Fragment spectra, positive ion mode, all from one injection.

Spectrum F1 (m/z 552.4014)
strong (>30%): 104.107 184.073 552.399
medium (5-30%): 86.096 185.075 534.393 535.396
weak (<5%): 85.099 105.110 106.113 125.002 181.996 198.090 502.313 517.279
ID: Level 3: LPC 20:0 | C28H58NO7P | [M+H]+. tR 757 s.
Peak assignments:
  86.096: C5H12N+
  104.107: C5H14NO+
  184.073: C5H15NO4P+
  534.393: C28H57NO6P+ loss of H2O
  552.399: precursor

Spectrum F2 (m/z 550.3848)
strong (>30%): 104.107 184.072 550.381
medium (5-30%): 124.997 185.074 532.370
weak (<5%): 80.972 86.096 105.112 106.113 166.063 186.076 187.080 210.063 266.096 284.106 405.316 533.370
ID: [M+H]+ of LPC 20:1, C28H56NO7P (rule-based lipid annotation). Double-bond position and branching are not determined. tR 779 s.
Peak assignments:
  86.096: C5H12N+
  104.107: C5H14NO+
  166.063: C5H13NO3P+
  184.072: C5H15NO4P+
  550.381: precursor

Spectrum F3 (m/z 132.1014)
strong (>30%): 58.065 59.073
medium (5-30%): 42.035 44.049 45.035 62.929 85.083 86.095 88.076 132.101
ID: The ion is C6H14NO2+. tR 858 s.
Candidates, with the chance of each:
  0.09 Alanine betaine, CC(C(=O)[O-])[N+](C)(C)C as [M+H]+
  0.08 (2-methoxy-2-oxoethyl)-trimethylazanium, COC(=O)C[N+](C)(C)C as [M]+
  0.83 something else
Peak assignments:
  42.035: C2H4N+ loss of C4H10O2
  44.049: C2H6N+ loss of C4H8O2
  58.065: C3H8N+ loss of C3H6O2
  86.095: C5H12N+ loss of CH2O2
  88.076: C4H10NO+ loss of C2H4O
  132.101: precursor

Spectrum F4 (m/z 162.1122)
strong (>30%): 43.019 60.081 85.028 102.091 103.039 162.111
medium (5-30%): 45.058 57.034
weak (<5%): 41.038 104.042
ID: The ion is C7H16NO3+. tR 957 s.
Peak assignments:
  43.019: C2H3O+
  57.034: C3H5O+
  60.081: C3H10N+
  85.028: C4H5O2+ loss of C3H11NO
  102.091: C5H12NO+ loss of C2H4O2
  103.039: C4H7O3+ loss of C3H9N
  162.111: precursor

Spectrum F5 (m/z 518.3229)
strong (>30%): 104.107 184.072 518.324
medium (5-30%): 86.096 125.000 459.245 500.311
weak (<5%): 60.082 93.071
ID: Level 3: LPC 18:3 | C26H48NO7P | [M+H]+. The chain is known only by its carbons and double bonds. tR 827 s.
Peak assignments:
  60.082: C3H10N+
  86.096: C5H12N+
  104.107: C5H14NO+
  125.000: C2H6O4P+
  184.072: C5H15NO4P+
  500.311: C26H47NO6P+ loss of H2O
  518.324: precursor

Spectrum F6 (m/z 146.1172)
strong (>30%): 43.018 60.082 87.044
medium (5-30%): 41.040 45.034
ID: Ion C7H16NO2+, likely [M]+ of C7H16NO2; structure open. tR 982 s.
Candidates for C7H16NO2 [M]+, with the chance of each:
  0.31 Deoxycarnitine, C[N+](C)(C)CCCC(=O)O
  0.10 Acetylcholine, CC(=O)OCC[N+](C)(C)C
  0.59 something else
Peak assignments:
  41.040: C3H5+
  43.018: C2H3O+
  45.034: C2H5O+
  60.082: C3H10N+ loss of C4H6O2
  87.044: C4H7O2+ loss of C3H9N

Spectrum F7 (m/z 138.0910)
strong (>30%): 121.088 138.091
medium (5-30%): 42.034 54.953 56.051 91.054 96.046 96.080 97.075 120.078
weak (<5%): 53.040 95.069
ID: Ion C8H12NO+, likely [M+H]+ of C8H11NO; structure open. tR 862 s.
Candidates, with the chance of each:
  0.12 N-(4,4-dimethylcyclohexa-2,5-dien-1-ylidene)hydroxylamine, CC1(C)C=CC(=NO)C=C1 as [M+H]+
  0.04 1-hydroxy-4-propan-2-ylpyridin-1-ium, CC(C)c1cc[n+](O)cc1 as [M]+
  0.84 something else
Peak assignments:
  42.034: C2H4N+ loss of C6H8O
  53.040: C4H5+ loss of C4H7NO
  91.054: C7H7+ loss of CH5NO
  96.080: C6H10N+ loss of C2H2O
  121.088: C8H11N+•
  138.091: precursor

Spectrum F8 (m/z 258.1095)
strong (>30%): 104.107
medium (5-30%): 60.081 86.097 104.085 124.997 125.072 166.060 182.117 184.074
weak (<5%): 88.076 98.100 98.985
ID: [M+H]+, C8H20NO6P, C[N+](C)(C)CCOP(=O)([O-])OCC(O)CO, Glycero-3-phosphocholine [level 2]. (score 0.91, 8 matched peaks). tR 818 s.
Peak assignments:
  60.081: C3H10N+
  86.097: C5H12N+
  98.985: H4O4P+
  104.107: C5H14NO+
  184.074: C5H15NO4P+ loss of C3H6O2

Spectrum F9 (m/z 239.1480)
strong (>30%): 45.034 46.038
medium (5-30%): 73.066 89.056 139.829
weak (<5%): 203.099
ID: Ion C10H23O6+, likely [M+H]+ of C10H22O6; structure open. Likely class: Organooxygen compounds. tR 852 s.
Candidates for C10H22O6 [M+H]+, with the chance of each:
  0.30 pentaethylene glycol, OCCOCCOCCOCCOCCO
  0.70 something else
Peak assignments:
  45.034: C2H5O+
  73.066: C4H9O+

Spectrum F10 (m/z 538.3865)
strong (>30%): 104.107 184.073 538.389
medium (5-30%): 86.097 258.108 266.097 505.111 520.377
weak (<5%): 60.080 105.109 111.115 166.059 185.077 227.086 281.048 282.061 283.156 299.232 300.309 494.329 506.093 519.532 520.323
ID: Level 3: LPC 19:0 | C27H56NO7P | [M+H]+. The spectrum gives chain length, not branching or attachment site. tR 766 s.
Peak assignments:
  60.080: C3H10N+
  86.097: C5H12N+
  104.107: C5H14NO+
  184.073: C5H15NO4P+
  258.108: C8H21NO6P+
  520.377: C27H55NO6P+ loss of H2O
  538.389: precursor

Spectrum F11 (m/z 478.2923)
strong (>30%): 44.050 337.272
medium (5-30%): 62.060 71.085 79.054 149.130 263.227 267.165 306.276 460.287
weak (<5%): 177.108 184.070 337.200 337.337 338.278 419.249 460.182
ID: lysophosphatidylethanolamine; LPE 18:2; C23H44NO7P; [M+H]+. Double-bond position and branching are not determined. tR 864 s.
Peak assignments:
  44.050: C2H6N+
  62.060: C2H8NO+
  71.085: C5H11+
  79.054: C6H7+
  337.272: C21H37O3+

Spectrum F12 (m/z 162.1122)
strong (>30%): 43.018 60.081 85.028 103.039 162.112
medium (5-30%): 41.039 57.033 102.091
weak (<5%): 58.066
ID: The ion is C7H16NO3+. Likely class: Organonitrogen compounds. tR 992 s.
Peak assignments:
  41.039: C3H5+
  43.018: C2H3O+
  57.033: C3H5O+
  60.081: C3H10N+
  85.028: C4H5O2+ loss of C3H11NO
  102.091: C5H12NO+ loss of C2H4O2
  103.039: C4H7O3+ loss of C3H9N
  162.112: precursor

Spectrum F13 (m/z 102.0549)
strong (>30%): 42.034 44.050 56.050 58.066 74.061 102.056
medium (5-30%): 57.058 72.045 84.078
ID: Ion C4H8NO2+, likely [M+H]+ of C4H7NO2; structure open. tR 864 s.
Candidates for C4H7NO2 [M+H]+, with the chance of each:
  0.10 3-(dimethylamino)oxiran-2-one, CN(C)C1OC1=O
  0.07 1-methylaziridine-2-carboxylic acid, CN1CC1C(=O)O
  0.83 something else
Peak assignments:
  42.034: C2H4N+ loss of C2H4O2
  44.050: C2H6N+ loss of C2H2O2
  56.050: C3H6N+ loss of CH2O2
  58.066: C3H8N+ loss of CO2
  72.045: C3H6NO+ loss of CH2O
  74.061: C3H8NO+ loss of CO
  102.056: precursor

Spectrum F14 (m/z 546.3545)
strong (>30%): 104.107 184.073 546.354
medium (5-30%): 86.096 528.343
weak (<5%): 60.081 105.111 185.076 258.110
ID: Level 3: LPC 20:3 | C28H52NO7P | [M+H]+. The chain is known only by its carbons and double bonds. tR 799 s.
Peak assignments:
  86.096: C5H12N+
  104.107: C5H14NO+
  184.073: C5H15NO4P+
  528.343: C28H51NO6P+ loss of H2O
  546.354: precursor

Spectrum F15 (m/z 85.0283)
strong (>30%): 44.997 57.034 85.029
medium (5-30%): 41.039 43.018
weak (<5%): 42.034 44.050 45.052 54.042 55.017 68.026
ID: Ion formula probably C4H5O2+. Possibly formed in the source. tR 847 s.
Peak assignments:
  41.039: C3H5+ loss of CO2
  43.018: C2H3O+ loss of C2H2O
  44.997: CHO2+ loss of C3H4
  55.017: C3H3O+ loss of CH2O
  57.034: C3H5O+ loss of CO
  85.029: precursor

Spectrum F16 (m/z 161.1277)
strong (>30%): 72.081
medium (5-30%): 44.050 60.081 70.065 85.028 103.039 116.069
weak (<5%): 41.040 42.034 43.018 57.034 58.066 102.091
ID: The ion is C7H17N2O2+. tR 1048 s.
Peak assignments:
  44.050: C2H6N+
  60.081: C3H10N+
  70.065: C4H8N+ loss of C3H9NO2
  72.081: C4H10N+ loss of C3H7NO2
  85.028: C4H5O2+ loss of C3H12N2
  116.069: C5H10NO2+ loss of C2H7N

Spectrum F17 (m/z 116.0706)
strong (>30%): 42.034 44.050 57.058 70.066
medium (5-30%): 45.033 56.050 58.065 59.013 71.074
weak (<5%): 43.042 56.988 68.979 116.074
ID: The ion is C5H10NO2+. tR 1052 s.
Peak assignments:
  42.034: C2H4N+ loss of C3H6O2
  44.050: C2H6N+ loss of C3H4O2
  45.033: C2H5O+ loss of C3H5NO
  56.050: C3H6N+ loss of C2H4O2
  58.065: C3H8N+ loss of C2H2O2
  59.013: C2H3O2+ loss of C3H7N
  70.066: C4H8N+ loss of CH2O2

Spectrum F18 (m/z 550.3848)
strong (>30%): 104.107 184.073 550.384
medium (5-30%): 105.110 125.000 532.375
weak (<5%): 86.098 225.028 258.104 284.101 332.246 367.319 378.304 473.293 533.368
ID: LPC 20:1, C28H56NO7P, [M+H]+; lysophosphatidylcholine by its class-specific fragments. tR 744 s.
Peak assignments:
  104.107: C5H14NO+
  125.000: C2H6O4P+
  184.073: C5H15NO4P+
  532.375: C28H55NO6P+ loss of H2O
  550.384: precursor

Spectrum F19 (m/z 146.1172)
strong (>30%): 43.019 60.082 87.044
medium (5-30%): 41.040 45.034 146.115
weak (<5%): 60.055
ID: Ion C7H16NO2+, likely [M]+ of C7H16NO2; structure open. tR 937 s.
Candidates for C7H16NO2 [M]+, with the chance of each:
  0.31 Deoxycarnitine, C[N+](C)(C)CCCC(=O)O
  0.10 Acetylcholine, CC(=O)OCC[N+](C)(C)C
  0.59 something else
Peak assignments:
  41.040: C3H5+
  43.019: C2H3O+
  45.034: C2H5O+
  60.082: C3H10N+ loss of C4H6O2
  87.044: C4H7O2+ loss of C3H9N

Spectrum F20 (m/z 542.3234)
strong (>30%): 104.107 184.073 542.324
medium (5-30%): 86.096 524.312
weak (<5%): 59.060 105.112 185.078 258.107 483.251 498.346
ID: LPC 20:5, C28H48NO7P, [M+H]+ (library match). Double-bond position and branching are not determined. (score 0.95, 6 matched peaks). tR 755 s.
Peak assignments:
  86.096: C5H12N+
  104.107: C5H14NO+
  184.073: C5H15NO4P+
  524.312: C28H47NO6P+ loss of H2O
  542.324: precursor

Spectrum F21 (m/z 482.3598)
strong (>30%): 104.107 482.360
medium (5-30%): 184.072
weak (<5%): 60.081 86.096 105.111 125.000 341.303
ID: Lipid LPC O-16:0 (C24H52NO6P, [M+H]+), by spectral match. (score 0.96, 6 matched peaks). tR 856 s.
Peak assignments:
  60.081: C3H10N+
  86.096: C5H12N+
  104.107: C5H14NO+
  125.000: C2H6O4P+
  184.072: C5H15NO4P+
  482.360: precursor

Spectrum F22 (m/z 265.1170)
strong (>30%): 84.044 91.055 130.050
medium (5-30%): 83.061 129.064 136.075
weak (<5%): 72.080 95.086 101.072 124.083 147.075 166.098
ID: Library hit: Phenylacetylglutamine; C13H16N2O4; [M+H]+; N=C(O)CCC(N=C(O)Cc1ccccc1)C(=O)O. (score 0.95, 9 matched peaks). tR 740 s.
Peak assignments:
  83.061: C4H7N2+
  84.044: C4H6NO+
  91.055: C7H7+ benzyl/tropylium
  130.050: C5H8NO3+ from *C(CCC(=N)O)C(=O)O
  136.075: C8H10NO+ from *N=C(O)Cc1ccccc1
  147.075: C5H11N2O3+

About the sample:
Source: Homo sapiens
Instrument: 6545 Q-TOF LC/MS
Dataset: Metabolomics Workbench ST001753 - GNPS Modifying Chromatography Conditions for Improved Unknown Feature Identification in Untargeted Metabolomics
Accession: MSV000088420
